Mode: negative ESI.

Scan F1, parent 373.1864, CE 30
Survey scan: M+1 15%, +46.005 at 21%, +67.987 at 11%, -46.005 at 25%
peaks = {57.0345: (17, "C3H5O-"), 59.0138: (100, "C2H3O2-"), 87.0091: (23, "C3H3O3-"), 97.0657: (17, "C6H9O-"), 156.1520: 19, 237.0486: 17}
Annotation: The ion is C18H29O8-. (p = 0.98). tR 571 s.

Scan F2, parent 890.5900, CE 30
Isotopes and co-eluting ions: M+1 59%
peaks = {279.2326: (9, "C18H31O2-"), 303.2327: (92, "C20H31O2-"), 304.2373: 7, 305.2484: (100, "C20H33O2-"), 305.2891: 9, 306.2524: 7, 329.2506: 6, 422.7711: 6, 624.8280: 6, 816.5540: (20, "C47H79NO8P- loss of C3H6O2")}
Annotation: PC 20:3_20:4, C48H82NO8P, [M+CH3COO]-; phosphatidylcholine by its class-specific fragments. tR 568 s.

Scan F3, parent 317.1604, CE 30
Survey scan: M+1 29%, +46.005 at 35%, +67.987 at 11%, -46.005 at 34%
peaks = {57.0346: (33, "C3H5O-"), 59.0137: (100, "C2H3O2-"), 87.0090: (48, "C3H3O3-"), 99.0452: (57, "C5H7O2-"), 113.0604: (31, "C6H9O2-"), 143.0713: (25, "C7H11O3-"), 176.1708: 22, 257.1033: (29, "C12H17O6- loss of C3H8O"), 288.1302: 25, 317.1594: (40, "precursor")}
Annotation: The ion is C15H25O7-. (p = 0.92). tR 567 s.

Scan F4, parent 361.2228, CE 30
peaks = {59.0138: (100, "C2H3O2-"), 87.0090: (23, "C3H3O3-"), 113.0612: (25, "C6H9O2-"), 271.9962: 26, 285.2993: 25}
Annotation: The ion is C18H33O7-. (p = 0.94). tR 569 s.

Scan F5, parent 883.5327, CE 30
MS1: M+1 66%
peaks = {241.0119: (29, "C6H10O8P-"), 283.2655: 45, 301.2171: (27, "C20H29O2-"), 324.8905: 16, 419.2591: (18, "C28H35O3-"), 558.4128: 17, 883.5316: (100, "precursor")}
Annotation: Head-group and chain ions give phosphatidylinositol: PI 18:0_20:5, C47H81O13P, [M-H]-. tR 567 s.

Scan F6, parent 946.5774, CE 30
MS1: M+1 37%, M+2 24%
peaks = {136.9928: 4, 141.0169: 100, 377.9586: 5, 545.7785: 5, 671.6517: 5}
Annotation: Unassigned. tR 566 s.

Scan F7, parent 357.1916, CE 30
peaks = {59.0139: (100, "C2H3O2-"), 87.0090: (51, "C3H3O3-"), 331.0425: 30, 357.1905: (51, "precursor")}
Annotation: The ion is C18H29O7-. (p = 0.92). tR 567 s.

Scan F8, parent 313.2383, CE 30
peaks = {59.0138: (100, "C2H3O2-"), 64.9861: 20, 85.9175: 23, 91.0221: 41, 313.2392: (83, "precursor")}
Annotation: The ion is C18H33O4-. (p = 0.95). tR 569 s.

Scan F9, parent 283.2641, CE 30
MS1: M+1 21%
peaks = {57.0346: (1, "C3H5O-"), 83.0501: (1, "C5H7O-"), 99.0452: (1, "C5H7O2-"), 239.1650: 1, 239.2018: (1, "C15H27O2- loss of C3H8"), 283.2643: (100, "precursor")}
Annotation: The ion is C18H35O2-. Class: Fatty Acyls. Possibly formed in the source. (p = 1.00). tR 570 s.

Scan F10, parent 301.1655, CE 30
peaks = {59.0138: (100, "C2H3O2-"), 71.0142: (16, "C3H3O2-"), 87.0085: (24, "C3H3O3-"), 99.0454: (21, "C5H7O2-"), 301.1658: (30, "precursor")}
Annotation: The ion is C15H25O6-. (p = 0.99). tR 567 s.

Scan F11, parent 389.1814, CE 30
peaks = {59.0138: (100, "C2H3O2-"), 66.9630: 7, 87.0090: (6, "C3H3O3-"), 316.6842: 6, 338.7258: 7}
Annotation: The ion is C18H29O9-. (p = 0.96). tR 568 s.

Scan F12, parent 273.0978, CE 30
peaks = {57.0347: (24, "C3H5O-"), 59.0138: (87, "C2H3O2-"), 71.0131: (19, "C3H3O2-"), 87.0089: (63, "C3H3O3-"), 162.7950: 20, 169.0872: (26, "C9H13O3-"), 213.0769: (100, "C10H13O5- loss of C2H4O2"), 243.8271: 18, 273.0975: (55, "precursor")}
Annotation: The ion is C12H17O7-. (p = 0.99). tR 570 s.

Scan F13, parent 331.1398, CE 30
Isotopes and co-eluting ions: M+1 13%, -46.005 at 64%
peaks = {59.0138: (100, "C2H3O2-"), 70.0704: 8, 87.0089: (12, "C3H3O3-"), 111.0453: (11, "C6H7O2-"), 271.1198: 15}
Annotation: The ion is C15H23O8-. (p = 0.99). tR 568 s.

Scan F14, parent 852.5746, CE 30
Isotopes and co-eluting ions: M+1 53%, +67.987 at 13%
peaks = {267.2328: (69, "C17H31O2-"), 268.2332: 10, 277.2173: (15, "C18H29O2-"), 281.2489: (47, "C18H33O2-"), 289.2172: (71, "C19H29O2-"), 293.2498: 16, 303.2332: (100, "C20H31O2-"), 305.2489: (15, "C20H33O2-"), 492.3129: 10, 778.5410: (37, "C44H77NO8P- loss of C3H6O2")}
Annotation: Fragments are those of a phosphatidylcholine. Mass fits PC 37:5, C45H80NO8P, as [M+CH3COO]-. Only the total of carbons and double bonds is known. tR 568 s.

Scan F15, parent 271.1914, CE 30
peaks = {57.0347: (40, "C3H5O-"), 59.0139: (58, "C2H3O2-"), 87.0083: (38, "C3H3O3-"), 115.8625: 32, 183.1028: (32, "C10H15O3- loss of C5H12O"), 271.1918: (100, "precursor")}
Annotation: The ion is C15H27O4-. (p = 0.97). tR 567 s.

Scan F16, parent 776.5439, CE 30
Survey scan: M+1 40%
peaks = {225.1868: (22, "C14H25O2-"), 227.2013: (25, "C14H27O2-"), 253.2172: (18, "C16H29O2-"), 267.2330: (100, "C17H31O2-"), 269.2491: (43, "C17H33O2-"), 281.2487: (24, "C18H33O2-"), 301.2188: 22, 633.3798: 15, 702.5102: 37, 708.0585: 15}
Annotation: [M+CH3COO]- of PC 31:1, C39H76NO8P (rule-based lipid annotation). tR 567 s.

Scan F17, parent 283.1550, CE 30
peaks = {57.0347: (52, "C3H5O-"), 83.0500: (89, "C5H7O-"), 99.0454: (64, "C5H7O2-"), 231.2374: 46, 283.1556: (100, "precursor")}
Annotation: The ion is C15H23O5-. (p = 0.93). tR 569 s.

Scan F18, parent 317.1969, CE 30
peaks = {57.0345: (26, "C3H5O-"), 59.0139: (100, "C2H3O2-"), 87.0085: (23, "C3H3O3-"), 95.0501: (26, "C6H7O-"), 95.9436: 20, 99.0453: (49, "C5H7O2-"), 113.0608: (24, "C6H9O2-"), 140.9759: 18, 143.0720: (35, "C7H11O3-"), 222.8853: 21}
Annotation: The ion is C16H29O6-. (p = 0.98). tR 569 s.

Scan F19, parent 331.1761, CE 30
peaks = {59.0138: (100, "C2H3O2-"), 87.0089: (21, "C3H3O3-"), 123.1565: 8, 253.1063: 8, 267.2673: 9, 271.1184: (14, "C13H19O6- loss of C3H8O"), 286.3323: 9, 331.1782: (14, "precursor")}
Annotation: The ion is C16H27O7-. (p = 0.98). tR 566 s.

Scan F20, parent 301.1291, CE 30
peaks = {59.0138: (100, "C2H3O2-"), 73.0297: (17, "C3H5O2-"), 99.0457: (23, "C5H7O2-")}
Annotation: The ion is C14H21O7-. (p = 0.94). tR 572 s.

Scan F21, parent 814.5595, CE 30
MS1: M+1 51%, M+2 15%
peaks = {168.0441: (5, "C4H11NO4P-"), 227.2019: (13, "C14H27O2-"), 251.2015: (24, "C16H27O2-"), 265.2172: (100, "C17H29O2-"), 267.2329: (34, "C17H31O2-"), 279.2329: (8, "C18H31O2-"), 281.2496: 11, 305.2487: (44, "C20H33O2-"), 740.5234: (40, "C41H75NO8P- loss of C3H6O2"), 741.5309: 6}
Annotation: Fragments are those of a phosphatidylcholine. Mass fits PC 34:3, C42H78NO8P, as [M+CH3COO]-. Only the total of carbons and double bonds is known. tR 571 s.

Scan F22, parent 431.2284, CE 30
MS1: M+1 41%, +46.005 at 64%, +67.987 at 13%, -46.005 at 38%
peaks = {57.0347: (30, "C3H5O-"), 59.0140: (100, "C2H3O2-"), 87.0087: (58, "C3H3O3-"), 105.0504: 30, 143.0716: (43, "C7H11O3-")}
Annotation: The ion is C21H35O9-. (p = 0.91). tR 568 s.

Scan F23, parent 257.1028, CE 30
peaks = {59.0138: (34, "C2H3O2-"), 71.9707: 38, 74.9986: 29, 87.0087: (65, "C3H3O3-"), 153.0928: (47, "C9H13O2-"), 155.0708: (35, "C8H11O3-"), 257.1031: (100, "precursor")}
Annotation: The ion is C12H17O6-. (p = 0.98). tR 570 s.

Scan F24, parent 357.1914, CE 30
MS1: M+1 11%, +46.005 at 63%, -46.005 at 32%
peaks = {59.0138: (100, "C2H3O2-"), 87.0090: (47, "C3H3O3-"), 143.0720: (60, "C7H11O3-"), 357.1908: (54, "precursor")}
Annotation: The ion is C18H29O7-. (p = 0.99). tR 573 s.

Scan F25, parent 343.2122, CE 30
peaks = {57.0349: (30, "C3H5O-"), 59.0138: (100, "C2H3O2-"), 289.9005: 28, 319.0468: 31}
Annotation: The ion is C18H31O6-. (p = 0.98). tR 570 s.

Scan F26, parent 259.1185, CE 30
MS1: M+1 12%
peaks = {57.0343: (18, "C3H5O-"), 59.0136: (68, "C2H3O2-"), 87.0086: (100, "C3H3O3-"), 99.0453: (33, "C5H7O2-"), 138.0269: 15, 143.0721: (18, "C7H11O3-"), 154.2029: 15, 166.1488: 15, 259.1195: (98, "precursor")}
Annotation: The ion is C12H19O6-. (p = 1.00). tR 571 s.

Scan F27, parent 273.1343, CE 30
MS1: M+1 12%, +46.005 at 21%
peaks = {59.0139: (100, "C2H3O2-"), 87.0089: (61, "C3H3O3-"), 169.0879: (25, "C9H13O3-"), 213.0774: (82, "C10H13O5- loss of C3H8O"), 243.2357: 18, 273.1346: (72, "precursor")}
Annotation: The ion is C13H21O6-. (p = 0.99). tR 567 s.

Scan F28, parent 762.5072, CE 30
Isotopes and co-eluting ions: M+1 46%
peaks = {196.0377: (5, "C5H11NO5P-"), 215.1430: 6, 264.9921: 6, 277.2181: (7, "C18H29O2-"), 279.2336: (70, "C18H31O2-"), 295.2284: (30, "C18H31O3-"), 301.2189: 13, 303.2329: (100, "C20H31O2-"), 304.2393: 8, 762.5056: (11, "precursor")}
Annotation: Level 3: PE 18:2_20:4 | C43H74NO8P | [M-H]-. tR 568 s.

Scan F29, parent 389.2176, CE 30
peaks = {59.0138: (100, "C2H3O2-"), 87.0088: (8, "C3H3O3-"), 97.0662: (7, "C6H9O-"), 187.1334: (7, "C10H19O3-"), 303.9943: 7}
Annotation: The ion is C19H33O8-. (p = 0.92). tR 572 s.

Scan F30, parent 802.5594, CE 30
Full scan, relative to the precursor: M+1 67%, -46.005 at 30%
peaks = {104.8534: 14, 184.1669: 14, 253.2185: 48, 264.2551: 15, 267.2329: (100, "C17H31O2-"), 294.1654: 15, 342.8018: 15, 714.8023: 15, 728.5246: (24, "C40H75NO8P- loss of C3H6O2"), 755.2644: 15}
Annotation: Lipid: PC 16:1_17:1 (C41H78NO8P, [M+CH3COO]-). tR 569 s.

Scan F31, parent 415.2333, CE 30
peaks = {59.0138: (100, "C2H3O2-"), 87.0090: (24, "C3H3O3-"), 192.8004: 21, 249.2643: 16, 415.2368: (30, "precursor")}
Annotation: The ion is C21H35O8-. (p = 0.92). tR 570 s.

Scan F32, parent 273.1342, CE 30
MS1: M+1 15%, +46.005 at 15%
peaks = {59.0138: (100, "C2H3O2-"), 65.0101: 20, 87.0090: (57, "C3H3O3-"), 151.9950: 20, 213.0777: (90, "C10H13O5- loss of C3H8O"), 273.1354: (98, "precursor")}
Annotation: The ion is C13H21O6-. (p = 0.95). tR 573 s.

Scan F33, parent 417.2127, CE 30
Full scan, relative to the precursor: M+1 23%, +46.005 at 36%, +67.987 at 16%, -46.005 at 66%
peaks = {59.0138: (100, "C2H3O2-"), 87.0088: (15, "C3H3O3-"), 112.0993: 11, 113.0612: (12, "C6H9O2-"), 167.2019: 10}
Annotation: Ion formula probably C20H33O9-. (p = 0.90). tR 565 s.

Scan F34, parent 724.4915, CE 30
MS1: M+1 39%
peaks = {141.0091: 4, 196.0378: (6, "C5H11NO5P-"), 241.2168: (42, "C15H29O2-"), 265.2168: (5, "C17H29O2-"), 303.2329: (100, "C20H31O2-"), 304.2353: 8, 310.8850: 4, 433.3758: 5, 724.4935: (5, "precursor")}
Annotation: Lipid: PE 15:0_20:4 (C40H72NO8P, [M-H]-). tR 573 s.

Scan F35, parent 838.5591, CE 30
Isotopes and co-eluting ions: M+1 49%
peaks = {168.0432: (5, "C4H11NO4P-"), 203.1808: (5, "C15H23-"), 224.0691: (4, "C7H15NO5P-"), 255.2329: (60, "C16H31O2-"), 257.2278: (19, "C19H29-"), 301.2173: (100, "C20H29O2-"), 302.2206: 7, 480.3094: (10, "C23H47NO7P-"), 764.5250: (24, "C43H75NO8P- loss of C3H6O2"), 765.5261: 4}
Annotation: phosphatidylcholine; PC 16:0_20:5; C44H78NO8P; [M+CH3COO]-. tR 571 s.

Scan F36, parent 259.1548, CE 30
peaks = {55.0506: 14, 57.0347: (13, "C3H5O-"), 59.0138: (56, "C2H3O2-"), 64.0755: 15, 83.9451: 12, 87.0086: (100, "C3H3O3-"), 99.0453: (30, "C5H7O2-"), 111.0818: (22, "C7H11O-"), 143.0720: (20, "C7H11O3-"), 259.1557: (38, "precursor")}
Annotation: The ion is C13H23O5-. (p = 1.00). tR 570 s.

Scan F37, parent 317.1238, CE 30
peaks = {59.0139: (100, "C2H3O2-"), 87.0086: (46, "C3H3O3-"), 89.9642: 23, 99.0452: (61, "C5H7O2-"), 143.0722: (29, "C7H11O3-"), 219.7654: 23}
Annotation: The ion is C14H21O8-. (p = 0.94). tR 571 s.

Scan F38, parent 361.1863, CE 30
peaks = {59.0138: (100, "C2H3O2-"), 97.9376: 16, 104.0503: 16, 204.9642: 14, 339.2578: 14}
Annotation: The ion is C17H29O8-. (p = 0.93). tR 567 s.

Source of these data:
Instrument: Thermo Orbitrap ID-X Tribrid
Method: negative mode lipidomics, C18
Run type: pooled QC
Sample: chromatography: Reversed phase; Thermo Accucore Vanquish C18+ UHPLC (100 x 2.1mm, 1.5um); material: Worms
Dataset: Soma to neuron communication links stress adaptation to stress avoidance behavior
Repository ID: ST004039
